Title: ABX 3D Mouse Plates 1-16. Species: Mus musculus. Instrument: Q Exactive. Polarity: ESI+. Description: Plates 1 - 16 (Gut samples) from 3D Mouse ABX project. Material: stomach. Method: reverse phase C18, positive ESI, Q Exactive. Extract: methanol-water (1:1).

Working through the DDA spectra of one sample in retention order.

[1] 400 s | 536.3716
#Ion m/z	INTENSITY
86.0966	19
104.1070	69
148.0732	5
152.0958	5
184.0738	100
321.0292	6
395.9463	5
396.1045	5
Level 3: LPC 19:1 | C27H54NO7P | [M+H]+. The chain is known only by its carbons and double bonds.
Assigned peaks: 86.0966 C5H12N+ | 104.1070 C5H14NO+ | 184.0738 C5H15NO4P+

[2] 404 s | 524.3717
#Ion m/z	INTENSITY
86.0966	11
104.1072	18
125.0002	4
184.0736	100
Level 3: LPC 18:0 | C26H54NO7P | [M+H]+. The spectrum gives chain length, not branching or attachment site.
Assigned peaks: 86.0966 C5H12N+ | 104.1072 C5H14NO+ | 184.0736 C5H15NO4P+

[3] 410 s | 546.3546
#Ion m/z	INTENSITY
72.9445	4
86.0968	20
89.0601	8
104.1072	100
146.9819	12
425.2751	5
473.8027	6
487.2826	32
[M+Na]+ of LPC 18:0, C26H54NO7P; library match, given at the level the spectrum supports. Compound class: lysophosphatidylcholine.
Assigned peaks: 86.0968 C5H12N+ | 104.1072 C5H14NO+ | 146.9819 C2H5NaO4P+ | 487.2826 C23H45NaO7P+

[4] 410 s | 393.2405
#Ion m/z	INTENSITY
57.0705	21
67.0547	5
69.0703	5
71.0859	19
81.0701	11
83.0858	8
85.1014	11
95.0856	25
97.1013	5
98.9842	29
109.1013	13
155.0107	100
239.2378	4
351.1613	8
The ion is C19H38O6P+. Class: Glycerophospholipids.
Candidates for C19H37O6P [M+H]+, with the chance of each: CPA(16:0/0:0), CCCCCCCCCCCCCCCC(=O)OCC1COP(=O)(O)O1 (30%) | none of these (70%)
Assigned peaks: 57.0705 C4H9+ | 67.0547 C5H7+ | 69.0703 C5H9+ | 71.0859 C5H11+ | 81.0701 C6H9+ | 83.0858 C6H11+ | 85.1014 C6H13+ | 95.0856 C7H11+ | 97.1013 C7H13+ | 98.9842 H4O4P+ | 109.1013 C8H13+ | 155.0107 C3H8O5P+ | 239.2378 C16H31O+

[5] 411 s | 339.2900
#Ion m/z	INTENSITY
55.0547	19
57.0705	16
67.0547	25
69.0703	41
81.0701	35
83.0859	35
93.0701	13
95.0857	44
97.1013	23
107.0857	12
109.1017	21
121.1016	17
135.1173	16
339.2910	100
The ion is C21H39O3+. Class: Glycerolipids.
Assigned peaks: 55.0547 C4H7+ | 57.0705 C4H9+ | 67.0547 C5H7+ | 69.0703 C5H9+ | 81.0701 C6H9+ | 83.0859 C6H11+ | 93.0701 C7H9+ | 95.0857 C7H11+ | 97.1013 C7H13+ | 107.0857 C8H11+ | 109.1017 C8H13+ | 121.1016 C9H13+ | 135.1173 C10H15+ | 339.2910 precursor

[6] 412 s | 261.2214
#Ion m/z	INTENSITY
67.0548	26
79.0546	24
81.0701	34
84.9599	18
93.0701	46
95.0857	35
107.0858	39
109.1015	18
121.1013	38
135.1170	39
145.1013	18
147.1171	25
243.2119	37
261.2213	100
The ion is C18H29O+.
Assigned peaks: 67.0548 C5H7+ | 79.0546 C6H7+ | 81.0701 C6H9+ | 93.0701 C7H9+ | 95.0857 C7H11+ | 107.0858 C8H11+ | 109.1015 C8H13+ | 121.1013 C9H13+ | 135.1170 C10H15+ | 145.1013 C11H13+ | 147.1171 C11H15+ | 243.2119 C18H27+ | 261.2213 precursor

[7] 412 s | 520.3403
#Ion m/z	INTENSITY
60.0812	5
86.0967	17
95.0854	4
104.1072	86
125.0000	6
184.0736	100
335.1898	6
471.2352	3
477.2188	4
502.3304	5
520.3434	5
lysophosphatidylcholine; LPC 18:2; C26H50NO7P; [M+H]+. Double-bond position and branching are not determined.
Assigned peaks: 60.0812 C3H10N+ | 86.0967 C5H12N+ | 95.0854 C7H11+ | 104.1072 C5H14NO+ | 125.0000 C2H6O4P+ | 184.0736 C5H15NO4P+ | 502.3304 C26H49NO6P+ | 520.3434 precursor

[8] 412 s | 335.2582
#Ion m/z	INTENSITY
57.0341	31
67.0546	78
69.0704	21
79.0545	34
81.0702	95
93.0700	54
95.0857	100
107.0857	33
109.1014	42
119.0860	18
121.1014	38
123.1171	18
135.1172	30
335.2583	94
The ion is C21H35O3+.
Assigned peaks: 57.0341 C3H5O+ | 67.0546 C5H7+ | 69.0704 C5H9+ | 79.0545 C6H7+ | 81.0702 C6H9+ | 93.0700 C7H9+ | 95.0857 C7H11+ | 107.0857 C8H11+ | 109.1014 C8H13+ | 119.0860 C9H11+ | 121.1014 C9H13+ | 123.1171 C9H15+ | 135.1172 C10H15+ | 335.2583 precursor

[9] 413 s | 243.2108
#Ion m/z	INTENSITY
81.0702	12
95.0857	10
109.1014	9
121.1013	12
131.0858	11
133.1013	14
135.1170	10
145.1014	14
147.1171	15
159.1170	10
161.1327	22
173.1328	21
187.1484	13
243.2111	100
The ion is C18H27+.
Assigned peaks: 81.0702 C6H9+ | 95.0857 C7H11+ | 109.1014 C8H13+ | 121.1013 C9H13+ | 131.0858 C10H11+ | 133.1013 C10H13+ | 135.1170 C10H15+ | 145.1014 C11H13+ | 147.1171 C11H15+ | 159.1170 C12H15+ | 161.1327 C12H17+ | 173.1328 C13H17+ | 187.1484 C14H19+ | 243.2111 precursor

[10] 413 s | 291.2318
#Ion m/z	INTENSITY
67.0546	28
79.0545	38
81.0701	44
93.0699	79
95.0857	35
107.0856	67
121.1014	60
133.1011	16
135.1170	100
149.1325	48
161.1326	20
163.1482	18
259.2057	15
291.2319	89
The ion is C19H31O2+. Class: Fatty Acyls.
Assigned peaks: 67.0546 C5H7+ | 79.0545 C6H7+ | 81.0701 C6H9+ | 93.0699 C7H9+ | 95.0857 C7H11+ | 107.0856 C8H11+ | 121.1014 C9H13+ | 133.1011 C10H13+ | 135.1170 C10H15+ | 149.1325 C11H17+ | 161.1326 C12H17+ | 163.1482 C12H19+ | 259.2057 C18H27O+ | 291.2319 precursor

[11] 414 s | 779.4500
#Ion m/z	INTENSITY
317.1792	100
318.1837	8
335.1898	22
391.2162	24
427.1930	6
No annotation.

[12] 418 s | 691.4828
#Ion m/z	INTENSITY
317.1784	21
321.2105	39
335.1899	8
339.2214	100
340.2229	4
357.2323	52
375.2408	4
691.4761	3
Not annotated.

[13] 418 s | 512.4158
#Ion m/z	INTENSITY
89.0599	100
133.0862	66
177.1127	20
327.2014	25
C26H58NO8+; most likely C26H54O8 as [M+NH4]+. No structure assigned. Class: Organooxygen compounds.
Candidates for C26H54O8 [M+NH4]+, with the chance of each: Dodecylheptaglycol, CCCCCCCCCCCCOCCOCCOCCOCCOCCOCCOCCO (30%) | CCCCCCCCCCC(C)OCCOCCOCCOCCOCCOCCOCCO (in silico) (5%) | none of these (65%)
Assigned peaks: 89.0599 C4H9O2+ | 133.0862 C6H13O3+ | 177.1127 C8H17O4+ | 327.2014 C14H31O8+

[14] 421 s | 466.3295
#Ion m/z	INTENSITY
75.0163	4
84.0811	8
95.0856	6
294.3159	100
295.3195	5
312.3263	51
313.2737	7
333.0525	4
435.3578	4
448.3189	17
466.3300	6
C23H49NO6P+; most likely C23H48NO6P as [M+H]+. No structure assigned. Class: Glycerophospholipids.
Candidates for C23H48NO6P [M+H]+, with the chance of each: CCCCCCCCC=CCCCCCCCCNCCOP(=O)(O)OCC(O)CO (in silico) (9%) | none of these (91%)
Assigned peaks: 84.0811 C5H10N+ | 95.0856 C7H11+ | 294.3159 C20H40N+ | 312.3263 C20H42NO+ | 313.2737 C19H37O3+ | 448.3189 C23H47NO5P+ | 466.3300 precursor

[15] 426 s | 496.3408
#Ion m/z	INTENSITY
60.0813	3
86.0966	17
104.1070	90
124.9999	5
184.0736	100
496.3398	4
LPC 16:0, C24H50NO7P, [M+H]+; lysophosphatidylcholine by its class-specific fragments. Branching and the place of the chain on the backbone are not determined.
Assigned peaks: 86.0966 C5H12N+ | 104.1070 C5H14NO+ | 124.9999 C2H6O4P+ | 184.0736 C5H15NO4P+ | 496.3398 precursor

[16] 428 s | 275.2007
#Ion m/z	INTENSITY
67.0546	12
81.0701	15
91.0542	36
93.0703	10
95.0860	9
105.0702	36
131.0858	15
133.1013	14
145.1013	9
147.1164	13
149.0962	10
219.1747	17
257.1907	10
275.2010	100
The ion is C18H27O2+. May be an in-source fragment.
Assigned peaks: 67.0546 C5H7+ | 81.0701 C6H9+ | 91.0542 C7H7+ | 93.0703 C7H9+ | 95.0860 C7H11+ | 105.0702 C8H9+ | 131.0858 C10H11+ | 133.1013 C10H13+ | 145.1013 C11H13+ | 147.1164 C11H15+ | 149.0962 C10H13O+ | 219.1747 C15H23O+ | 257.1907 C18H25O+ | 275.2010 precursor

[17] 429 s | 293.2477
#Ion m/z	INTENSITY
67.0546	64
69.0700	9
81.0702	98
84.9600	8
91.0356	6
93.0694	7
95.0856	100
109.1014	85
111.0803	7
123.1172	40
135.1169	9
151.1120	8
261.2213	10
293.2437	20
The ion is C19H33O2+. Class: Fatty Acyls.
Assigned peaks: 67.0546 C5H7+ | 69.0700 C5H9+ | 81.0702 C6H9+ | 93.0694 C7H9+ | 95.0856 C7H11+ | 109.1014 C8H13+ | 111.0803 C7H11O+ | 123.1172 C9H15+ | 135.1169 C10H15+ | 151.1120 C10H15O+ | 261.2213 C18H29O+

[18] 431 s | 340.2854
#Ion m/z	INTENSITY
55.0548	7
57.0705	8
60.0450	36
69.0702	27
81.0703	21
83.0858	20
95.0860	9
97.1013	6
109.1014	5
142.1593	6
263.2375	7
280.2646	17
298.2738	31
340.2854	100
The ion is C20H38NO3+.
Assigned peaks: 55.0548 C4H7+ | 57.0705 C4H9+ | 60.0450 C2H6NO+ | 69.0702 C5H9+ | 81.0703 C6H9+ | 83.0858 C6H11+ | 95.0860 C7H11+ | 97.1013 C7H13+ | 109.1014 C8H13+ | 142.1593 C9H20N+ | 263.2375 C18H31O+ | 280.2646 C18H34NO+ | 298.2738 C18H36NO2+ | 340.2854 precursor

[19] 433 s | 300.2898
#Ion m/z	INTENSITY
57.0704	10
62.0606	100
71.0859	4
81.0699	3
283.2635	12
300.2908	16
Neutral formula C18H37NO2 ([M+H]+); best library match Palmitoylethanolamide, SMILES CCCCCCCCCCCCCCCC(=O)NCCO. The spectrum does not place double bonds or branches. Class: Organic acids and derivatives > Carboximidic acids and derivatives.
Assigned peaks: 57.0704 C4H9+ | 62.0606 C2H8NO+ | 71.0859 C5H11+ | 81.0699 C6H9+ | 283.2635 C18H35O2+ | 300.2908 precursor

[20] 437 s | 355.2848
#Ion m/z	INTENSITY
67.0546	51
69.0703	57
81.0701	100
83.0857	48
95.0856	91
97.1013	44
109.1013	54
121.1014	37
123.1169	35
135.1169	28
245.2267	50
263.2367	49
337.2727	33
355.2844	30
C21H39O4+; most likely C21H38O4 as [M+H]+. No structure assigned. Class: Fatty Acyls.
Assigned peaks: 67.0546 C5H7+ | 69.0703 C5H9+ | 81.0701 C6H9+ | 83.0857 C6H11+ | 95.0856 C7H11+ | 97.1013 C7H13+ | 109.1013 C8H13+ | 121.1014 C9H13+ | 123.1169 C9H15+ | 135.1169 C10H15+ | 245.2267 C18H29+ | 263.2367 C18H31O+ | 337.2727 C21H37O3+ | 355.2844 precursor

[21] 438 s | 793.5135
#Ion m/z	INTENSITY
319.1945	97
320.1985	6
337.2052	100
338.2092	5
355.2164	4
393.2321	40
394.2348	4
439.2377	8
Unknown.

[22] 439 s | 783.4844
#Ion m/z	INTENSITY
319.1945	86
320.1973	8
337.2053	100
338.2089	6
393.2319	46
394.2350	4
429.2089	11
Unassigned.

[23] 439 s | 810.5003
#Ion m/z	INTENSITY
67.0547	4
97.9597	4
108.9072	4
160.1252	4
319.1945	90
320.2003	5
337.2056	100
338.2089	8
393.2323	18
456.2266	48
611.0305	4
Not annotated.

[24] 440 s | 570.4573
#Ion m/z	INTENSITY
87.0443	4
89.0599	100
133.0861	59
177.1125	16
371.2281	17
C29H64NO9+; most likely C29H60O9 as [M+NH4]+. No structure assigned. Class: Organooxygen compounds.
Candidates for C29H60O9 [M+NH4]+, with the chance of each: CCCCCCCCCCCC(C)OCCOCCOCCOCCOCCOCCOCCOCCO (26%) | CCCCCCCCCCCCCOCCOCCOCCOCCOCCOCCOCCOCCO (14%) | CCCCCCCCCCC(CC)OCCOCCOCCOCCOCCOCCOCCOCCO (in silico) (4%) | CCCCCCC(CCCCCC)OCCOCCOCCOCCOCCOCCOCCOCCO (in silico) (3%) | none of these (53%)
Assigned peaks: 89.0599 C4H9O2+ | 133.0861 C6H13O3+ | 177.1125 C8H17O4+ | 371.2281 C16H35O9+

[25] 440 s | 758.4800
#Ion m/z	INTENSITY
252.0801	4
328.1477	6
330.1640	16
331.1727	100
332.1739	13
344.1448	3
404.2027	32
Unknown.

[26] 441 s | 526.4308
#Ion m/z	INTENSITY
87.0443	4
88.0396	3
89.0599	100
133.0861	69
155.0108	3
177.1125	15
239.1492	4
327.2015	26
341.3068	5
C27H60NO8+; most likely C27H56O8 as [M+NH4]+. No structure assigned. Class: Organooxygen compounds.
Candidates for C27H56O8 [M+NH4]+, with the chance of each: CCCCCCCCCCCCCOCCOCCOCCOCCOCCOCCOCCO (19%) | CCCCCCCCCCCC(C)OCCOCCOCCOCCOCCOCCOCCO (in silico) (10%) | none of these (71%)
Assigned peaks: 327.2015 C14H31O8+

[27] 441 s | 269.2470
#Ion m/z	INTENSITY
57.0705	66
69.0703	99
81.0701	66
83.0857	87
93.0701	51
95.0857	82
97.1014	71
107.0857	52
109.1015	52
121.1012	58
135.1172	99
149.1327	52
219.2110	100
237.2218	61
The ion is C17H33O2+. Class: Fatty Acyls.
Candidates for C17H34O3 [M+H-H2O]+, with the chance of each: methyl 7-hydroxyhexadecanoate, CCCCCCCCCC(O)CCCCCC(=O)OC (7%) | methyl 10-hydroxyhexadecanoate, CCCCCCC(O)CCCCCCCCC(=O)OC (7%) | methyl 8-hydroxyhexadecanoate, CCCCCCCCC(O)CCCCCCC(=O)OC (6%) | methyl 6-hydroxyhexadecanoate, CCCCCCCCCCC(O)CCCCC(=O)OC (5%) | methyl 9-hydroxyhexadecanoate, CCCCCCCC(O)CCCCCCCC(=O)OC (3%) | none of these (72%)
Assigned peaks: 57.0705 C4H9+ | 69.0703 C5H9+ | 81.0701 C6H9+ | 83.0857 C6H11+ | 93.0701 C7H9+ | 95.0857 C7H11+ | 97.1014 C7H13+ | 107.0857 C8H11+ | 109.1015 C8H13+ | 121.1012 C9H13+ | 135.1172 C10H15+ | 219.2110 C16H27+ | 237.2218 C16H29O+

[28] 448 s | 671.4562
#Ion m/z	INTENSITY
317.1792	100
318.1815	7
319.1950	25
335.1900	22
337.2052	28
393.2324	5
Not annotated.

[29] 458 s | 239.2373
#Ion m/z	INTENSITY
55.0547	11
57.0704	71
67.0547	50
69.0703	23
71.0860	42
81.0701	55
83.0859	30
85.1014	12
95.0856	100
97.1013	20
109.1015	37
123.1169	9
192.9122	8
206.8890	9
The ion is C16H31O+. Class: Fatty Acyls.
Assigned peaks: 55.0547 C4H7+ | 57.0704 C4H9+ | 67.0547 C5H7+ | 69.0703 C5H9+ | 71.0860 C5H11+ | 81.0701 C6H9+ | 83.0859 C6H11+ | 85.1014 C6H13+ | 95.0856 C7H11+ | 97.1013 C7H13+ | 109.1015 C8H13+ | 123.1169 C9H15+

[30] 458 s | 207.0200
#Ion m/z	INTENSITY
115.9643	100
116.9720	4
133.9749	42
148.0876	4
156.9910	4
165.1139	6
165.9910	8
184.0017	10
No confident match or formula.

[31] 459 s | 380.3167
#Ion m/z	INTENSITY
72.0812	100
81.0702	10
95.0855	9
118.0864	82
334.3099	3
C23H42NO3+; most likely C23H41NO3 as [M+H]+. No structure assigned. Class: Carboxylic acids and derivatives.
Assigned peaks: 72.0812 C4H10N+ | 81.0702 C6H9+ | 95.0855 C7H11+ | 118.0864 C5H12NO2+

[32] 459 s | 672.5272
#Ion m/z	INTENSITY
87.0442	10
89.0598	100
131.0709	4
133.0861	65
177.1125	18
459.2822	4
C34H74NO11+; most likely C34H70O11 as [M+NH4]+. No structure assigned. Class: Organooxygen compounds.
Candidates for C34H70O11 [M+NH4]+, with the chance of each: CCCCCCCCCCCCCCOCCOCCOCCOCCOCCOCCOCCOCCOCCOCCO (28%) | CCCCCCCCCCCCC(C)OCCOCCOCCOCCOCCOCCOCCOCCOCCOCCO (in silico) (5%) | none of these (67%)
Assigned peaks: 87.0442 C4H7O2+ | 89.0598 C4H9O2+ | 133.0861 C6H13O3+ | 177.1125 C8H17O4+

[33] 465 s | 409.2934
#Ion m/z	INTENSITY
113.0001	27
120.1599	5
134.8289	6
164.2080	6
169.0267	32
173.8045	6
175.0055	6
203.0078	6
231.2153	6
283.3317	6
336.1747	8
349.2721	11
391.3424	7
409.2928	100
Unknown.
